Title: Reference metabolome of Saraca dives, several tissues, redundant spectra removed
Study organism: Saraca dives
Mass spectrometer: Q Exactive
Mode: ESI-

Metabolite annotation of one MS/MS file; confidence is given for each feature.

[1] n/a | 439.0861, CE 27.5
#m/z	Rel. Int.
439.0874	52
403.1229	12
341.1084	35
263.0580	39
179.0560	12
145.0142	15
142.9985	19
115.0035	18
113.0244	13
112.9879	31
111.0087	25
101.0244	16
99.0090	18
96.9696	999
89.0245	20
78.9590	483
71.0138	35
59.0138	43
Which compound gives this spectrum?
Ion C12H24O15P-, likely [M-H]- of C12H25O15P; structure open. Estimated probability 0.96.
Chance of each structure for C12H25O15P [M-H]-: O=P(O)(O)OC(O)C(O)C(O)C(O)C(O)COC1OC(CO)C(O)C(O)C1O (in silico), p=7%; O=P(O)(O)OCC(O)C(O)C(O)C(O)C(O)OCC1OC(O)C(O)C(O)C1O (in silico), p=3%; other, p=90%
Peak assignments: 59.0138 C2H3O2-; 78.9590 O3P-; 96.9696 H2O4P-; 439.0874 C12H24O15P- precursor

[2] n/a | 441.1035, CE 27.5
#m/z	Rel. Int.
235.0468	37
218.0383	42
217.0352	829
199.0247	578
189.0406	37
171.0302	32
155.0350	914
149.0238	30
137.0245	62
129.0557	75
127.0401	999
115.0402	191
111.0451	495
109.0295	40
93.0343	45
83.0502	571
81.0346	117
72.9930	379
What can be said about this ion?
Ion C19H21O12-, likely [M-H]- of C19H22O12; structure open. Estimated probability 0.99.
Peak assignments: 72.9930 C2HO3-; 81.0346 C5H5O-; 83.0502 C5H7O-; 93.0343 C6H5O-; 109.0295 C6H5O2-; 111.0451 C6H7O2-; 115.0402 C5H7O3-; 127.0401 C6H7O3-; 129.0557 C6H9O3-; 137.0245 C7H5O3-; 155.0350 C7H7O4-; 199.0247 C8H7O6-; 217.0352 C8H9O7-

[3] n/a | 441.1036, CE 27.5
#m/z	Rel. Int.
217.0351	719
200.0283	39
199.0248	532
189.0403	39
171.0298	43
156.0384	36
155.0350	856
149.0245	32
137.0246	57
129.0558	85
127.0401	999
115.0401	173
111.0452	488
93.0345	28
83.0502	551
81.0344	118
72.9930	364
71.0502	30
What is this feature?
Ion C19H21O12-, likely [M-H]- of C19H22O12; structure open. Estimated probability 0.99.
Peak assignments: 72.9930 C2HO3-; 81.0344 C5H5O-; 83.0502 C5H7O-; 111.0452 C6H7O2-; 115.0401 C5H7O3-; 127.0401 C6H7O3-; 129.0558 C6H9O3-; 137.0246 C7H5O3-; 155.0350 C7H7O4-; 171.0298 C7H7O5-; 199.0248 C8H7O6-; 217.0351 C8H9O7-

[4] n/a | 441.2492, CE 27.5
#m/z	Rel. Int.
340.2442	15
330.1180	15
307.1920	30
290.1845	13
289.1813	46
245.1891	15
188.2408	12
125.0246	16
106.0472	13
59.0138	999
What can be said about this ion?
Ion formula C23H37O8-; adduct and structure open. Estimated probability 0.96.
Peak assignments: 59.0138 C2H3O2-; 289.1813 C18H25O3- loss of C5H12O5

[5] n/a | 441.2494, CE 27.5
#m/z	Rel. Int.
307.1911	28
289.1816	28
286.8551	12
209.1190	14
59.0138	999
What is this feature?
Ion formula C23H37O8-; adduct and structure open. Estimated probability 0.96.
Peak assignments: 59.0138 C2H3O2-

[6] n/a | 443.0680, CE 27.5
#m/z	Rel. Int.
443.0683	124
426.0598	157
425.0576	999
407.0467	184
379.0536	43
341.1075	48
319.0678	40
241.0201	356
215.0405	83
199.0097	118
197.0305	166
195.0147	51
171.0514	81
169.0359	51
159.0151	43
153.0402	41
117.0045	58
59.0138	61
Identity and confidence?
Precursor ion composition C14H19O16-; no structure assigned.
Peak assignments: 59.0138 C2H3O2-; 153.0402 C4H9O6-; 159.0151 C2H7O8-; 169.0359 C4H9O7-; 171.0514 C4H11O7-; 195.0147 C5H7O8-; 197.0305 C5H9O8-; 199.0097 C4H7O9-; 215.0405 C5H11O9-; 241.0201 C6H9O10-; 319.0678 C12H15O10- loss of C2H4O6; 379.0536 C13H15O13- loss of CH2O2 + H2O; 407.0467 C14H15O14- loss of 2 H2O; 425.0576 C14H17O15- loss of H2O; 443.0683 C14H19O16- precursor

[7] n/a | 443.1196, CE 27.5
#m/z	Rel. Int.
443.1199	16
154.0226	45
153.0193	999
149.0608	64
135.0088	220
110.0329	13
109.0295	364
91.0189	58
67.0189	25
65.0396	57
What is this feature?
Ion formula probably C19H23O12-. Estimated probability 0.78.
Peak assignments: 65.0396 C5H5-; 109.0295 C6H5O2-; 149.0608 C9H9O2-; 153.0193 C7H5O4-; 443.1199 C19H23O12- precursor

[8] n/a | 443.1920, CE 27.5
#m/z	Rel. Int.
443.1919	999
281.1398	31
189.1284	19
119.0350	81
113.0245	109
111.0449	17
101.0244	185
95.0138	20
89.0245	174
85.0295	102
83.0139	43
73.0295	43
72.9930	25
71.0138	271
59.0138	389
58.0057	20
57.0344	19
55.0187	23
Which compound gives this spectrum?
Ion C21H31O10-, likely [M-H]- of C21H32O10; structure open. Class: Prenol lipids. Estimated probability 0.98.
Chance of each structure for C21H32O10 [M-H]-: dihydrophaseic acid 4-O-glucoside, CC(C=CC1(O)C2(C)COC1(C)CC(OC1OC(CO)C(O)C(O)C1O)C2)=CC(=O)O, p=16%; other, p=84%
Peak assignments: 55.0187 C3H3O-; 57.0344 C3H5O-; 59.0138 C2H3O2-; 71.0138 C3H3O2-; 72.9930 C2HO3-; 73.0295 C3H5O2-; 83.0139 C4H3O2-; 85.0295 C4H5O2-; 89.0245 C3H5O3-; 95.0138 C5H3O2-; 101.0244 C4H5O3-; 111.0449 C6H7O2-; 113.0245 C5H5O3-; 119.0350 C4H7O4-; 189.1284 C13H17O-; 281.1398 C15H21O5- loss of C6H10O5; 443.1919 C21H31O10- precursor

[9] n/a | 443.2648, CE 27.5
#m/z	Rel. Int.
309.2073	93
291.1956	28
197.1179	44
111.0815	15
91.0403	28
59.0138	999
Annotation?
Ion formula C23H39O8-; adduct and structure open. Estimated probability 0.95.
Peak assignments: 59.0138 C2H3O2-; 197.1179 C11H17O3-; 309.2073 C18H29O4- loss of C5H10O4

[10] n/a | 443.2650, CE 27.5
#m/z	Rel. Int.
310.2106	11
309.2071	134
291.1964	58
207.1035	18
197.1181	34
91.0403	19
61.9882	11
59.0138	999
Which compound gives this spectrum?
Ion formula C23H39O8-; adduct and structure open. Estimated probability 0.95.
Peak assignments: 59.0138 C2H3O2-; 291.1964 C18H27O3- loss of C5H12O5; 309.2071 C18H29O4- loss of C5H10O4

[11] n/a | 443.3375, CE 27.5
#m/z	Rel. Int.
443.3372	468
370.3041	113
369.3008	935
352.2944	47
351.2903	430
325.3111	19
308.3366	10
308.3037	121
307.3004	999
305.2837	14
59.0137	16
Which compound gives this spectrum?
Ion formula C25H47O6-; adduct and structure open. Estimated probability 1.00.
Peak assignments: 307.3004 C21H39O- loss of C4H8O5; 351.2903 C22H39O3- loss of C3H8O3; 369.3008 C22H41O4- loss of C3H6O2; 443.3372 C25H47O6- precursor

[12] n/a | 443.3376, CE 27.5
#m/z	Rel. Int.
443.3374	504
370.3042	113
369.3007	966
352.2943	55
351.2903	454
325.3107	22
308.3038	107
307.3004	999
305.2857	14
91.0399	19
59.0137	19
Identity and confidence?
Ion formula C25H47O6-; adduct and structure open. Estimated probability 1.00.
Peak assignments: 307.3004 C21H39O- loss of C4H8O5; 351.2903 C22H39O3- loss of C3H8O3; 369.3007 C22H41O4- loss of C3H6O2; 443.3374 C25H47O6- precursor
